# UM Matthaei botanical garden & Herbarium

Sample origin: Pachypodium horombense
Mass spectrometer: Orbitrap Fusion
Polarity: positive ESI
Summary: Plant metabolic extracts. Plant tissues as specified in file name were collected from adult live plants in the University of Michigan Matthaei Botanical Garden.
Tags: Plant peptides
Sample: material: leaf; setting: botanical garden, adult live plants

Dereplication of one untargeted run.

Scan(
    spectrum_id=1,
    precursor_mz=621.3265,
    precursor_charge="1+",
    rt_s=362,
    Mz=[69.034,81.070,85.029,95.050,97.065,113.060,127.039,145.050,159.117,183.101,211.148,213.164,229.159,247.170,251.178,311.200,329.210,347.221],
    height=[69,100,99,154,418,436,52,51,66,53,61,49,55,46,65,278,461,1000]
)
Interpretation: Composition C33H49O11+; not identified further.
Peaks:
  m/z 69.034 C4H5O+
  m/z 81.070 C6H9+
  m/z 85.029 C4H5O2+
  m/z 95.050 C6H7O+
  m/z 97.065 C6H9O+
  m/z 113.060 C6H9O2+
  m/z 127.039 C6H7O3+
  m/z 145.050 C6H9O4+
  m/z 159.117 C12H15+
  m/z 183.101 C10H15O3+
  m/z 211.148 C16H19+
  m/z 213.164 C16H21+
  m/z 229.159 C16H21O+
  m/z 247.170 C16H23O2+
  m/z 311.200 C21H27O2+
  m/z 329.210 C21H29O3+
  m/z 347.221 C21H31O4+

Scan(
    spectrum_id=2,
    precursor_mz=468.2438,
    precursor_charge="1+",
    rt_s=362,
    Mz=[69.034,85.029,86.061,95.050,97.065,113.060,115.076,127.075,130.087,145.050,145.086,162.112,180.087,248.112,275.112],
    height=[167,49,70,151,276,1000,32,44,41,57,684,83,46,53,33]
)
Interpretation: Composition C20H38NO11+; not identified further.
Peaks:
  m/z 69.034 C4H5O+
  m/z 85.029 C4H5O2+
  m/z 95.050 C6H7O+
  m/z 97.065 C6H9O+
  m/z 113.060 C6H9O2+
  m/z 127.075 C7H11O2+
  m/z 145.050 C6H9O4+
  m/z 145.086 C7H13O3+
  m/z 162.112 C7H16NO3+
  m/z 180.087 C6H14NO5+
  m/z 248.112 C10H18NO6+

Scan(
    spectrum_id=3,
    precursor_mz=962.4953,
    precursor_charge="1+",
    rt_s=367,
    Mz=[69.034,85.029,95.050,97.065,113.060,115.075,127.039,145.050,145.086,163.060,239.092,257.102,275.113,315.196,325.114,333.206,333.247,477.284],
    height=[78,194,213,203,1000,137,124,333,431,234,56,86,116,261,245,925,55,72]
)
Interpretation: C46H76NO20+; most likely C46H72O20 as [M+NH4]+. No structure assigned.
Peaks:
  m/z 69.034 C4H5O+
  m/z 85.029 C4H5O2+
  m/z 95.050 C6H7O+
  m/z 97.065 C6H9O+
  m/z 113.060 C6H9O2+
  m/z 115.075 C6H11O2+
  m/z 127.039 C6H7O3+
  m/z 145.050 C6H9O4+
  m/z 145.086 C7H13O3+
  m/z 163.060 C6H11O5+
  m/z 239.092 C12H15O5+
  m/z 257.102 C12H17O6+
  m/z 275.113 C12H19O7+
  m/z 315.196 C20H27O3+
  m/z 325.114 C12H21O10+
  m/z 333.206 C20H29O4+
  m/z 477.284 C27H41O7+

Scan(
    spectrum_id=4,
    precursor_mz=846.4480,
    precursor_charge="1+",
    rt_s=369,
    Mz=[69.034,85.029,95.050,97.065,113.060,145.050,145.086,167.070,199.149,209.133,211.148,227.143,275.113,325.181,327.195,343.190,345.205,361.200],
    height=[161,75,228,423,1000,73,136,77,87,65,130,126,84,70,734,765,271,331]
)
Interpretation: C41H68NO17+; most likely C41H64O17 as [M+NH4]+. No structure assigned.
Peaks:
  m/z 69.034 C4H5O+
  m/z 85.029 C4H5O2+
  m/z 95.050 C6H7O+
  m/z 97.065 C6H9O+
  m/z 113.060 C6H9O2+
  m/z 145.050 C6H9O4+
  m/z 145.086 C7H13O3+
  m/z 167.070 C9H11O3+
  m/z 199.149 C15H19+
  m/z 209.133 C16H17+
  m/z 211.148 C16H19+
  m/z 227.143 C16H19O+
  m/z 275.113 C12H19O7+
  m/z 325.181 C21H25O3+
  m/z 327.195 C21H27O3+
  m/z 343.190 C21H27O4+
  m/z 345.205 C21H29O4+
  m/z 361.200 C21H29O5+

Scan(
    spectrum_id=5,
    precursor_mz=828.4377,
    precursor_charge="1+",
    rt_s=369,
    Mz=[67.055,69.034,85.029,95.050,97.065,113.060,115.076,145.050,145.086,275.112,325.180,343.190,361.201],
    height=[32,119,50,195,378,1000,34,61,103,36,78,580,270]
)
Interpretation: C41H66NO16+; most likely C41H62O16 as [M+NH4]+. No structure assigned.
Peaks:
  m/z 69.034 C4H5O+
  m/z 85.029 C4H5O2+
  m/z 95.050 C6H7O+
  m/z 97.065 C6H9O+
  m/z 113.060 C6H9O2+
  m/z 145.050 C6H9O4+
  m/z 145.086 C7H13O3+
  m/z 325.180 C21H25O3+
  m/z 343.190 C21H27O4+
  m/z 361.201 C21H29O5+

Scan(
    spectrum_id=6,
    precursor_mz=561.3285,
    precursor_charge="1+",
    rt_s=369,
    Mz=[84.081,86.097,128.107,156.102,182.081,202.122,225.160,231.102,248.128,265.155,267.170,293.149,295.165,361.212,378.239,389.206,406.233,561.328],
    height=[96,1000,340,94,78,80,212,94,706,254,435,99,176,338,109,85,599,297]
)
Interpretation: C29H45N4O7+; most likely C29H44N4O7 as [M+H]+. No structure assigned.
Peaks:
  m/z 84.081 C5H10N+
  m/z 86.097 C5H12N+
  m/z 128.107 C7H14NO+
  m/z 156.102 C8H14NO2+
  m/z 182.081 C9H12NO3+
  m/z 202.122 C13H16NO+
  m/z 225.160 C12H21N2O2+
  m/z 231.102 C14H15O3+
  m/z 248.128 C14H18NO3+
  m/z 265.155 C14H21N2O3+
  m/z 267.170 C14H23N2O3+
  m/z 293.149 C15H21N2O4+
  m/z 295.165 C15H23N2O4+
  m/z 361.212 C20H29N2O4+
  m/z 378.239 C20H32N3O4+
  m/z 406.233 C21H32N3O5+
  m/z 561.328 C29H45N4O7+ precursor

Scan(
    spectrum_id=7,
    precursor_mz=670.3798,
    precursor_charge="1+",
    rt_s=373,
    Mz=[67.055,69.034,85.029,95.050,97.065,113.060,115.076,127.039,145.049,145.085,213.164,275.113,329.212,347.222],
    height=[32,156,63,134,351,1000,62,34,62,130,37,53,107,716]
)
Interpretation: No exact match. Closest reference: Boivinide c, COC1CC(OC2CCC3(C=O)C(CCC4C3CCC3(C)C(C5=CC(=O)OC5)CCC43O)C2)OC(C)C1OC1OC(CO)C(O)C(O)C1O ([M+NH4]+ 712.3903), shifted by -42.0106 (-C2H2O). Formula C34H52O12, [M+NH4]+. Treat the relationship as a lead only.
Peaks:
  m/z 67.055 C5H7+
  m/z 69.034 C4H5O+
  m/z 85.029 C4H5O2+
  m/z 95.050 C6H7O+
  m/z 97.065 C6H9O+
  m/z 113.060 C6H9O2+
  m/z 145.085 C7H13O3+
  m/z 275.113 C12H19O7+
  m/z 329.212 C21H29O3+
  m/z 347.222 C21H31O4+

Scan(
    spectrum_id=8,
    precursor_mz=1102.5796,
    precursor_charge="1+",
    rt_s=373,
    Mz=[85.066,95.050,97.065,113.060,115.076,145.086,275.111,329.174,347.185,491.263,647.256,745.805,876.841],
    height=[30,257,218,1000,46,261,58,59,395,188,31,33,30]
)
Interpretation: C54H88NO22+; most likely C54H84O22 as [M+NH4]+. No structure assigned.
Peaks:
  m/z 95.050 C6H7O+
  m/z 97.065 C6H9O+
  m/z 113.060 C6H9O2+
  m/z 115.076 C6H11O2+
  m/z 145.086 C7H13O3+
  m/z 329.174 C20H25O4+
  m/z 347.185 C20H27O5+
  m/z 491.263 C27H39O8+
Candidates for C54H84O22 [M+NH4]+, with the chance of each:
  0.10 COC1CC(OC2CCC3(C)C(=CCC4C(=O)OC5COC6(C)OC=C(CCC43)C56)C2)OC(C)C1OC1CC(O)C(OC2CC(OC)C(OC3CC(OC)C(OC4OC(CO)C(O)C(O)C4O)C(C)O3)C(C)O2)C(C)O1
  0.90 none of these
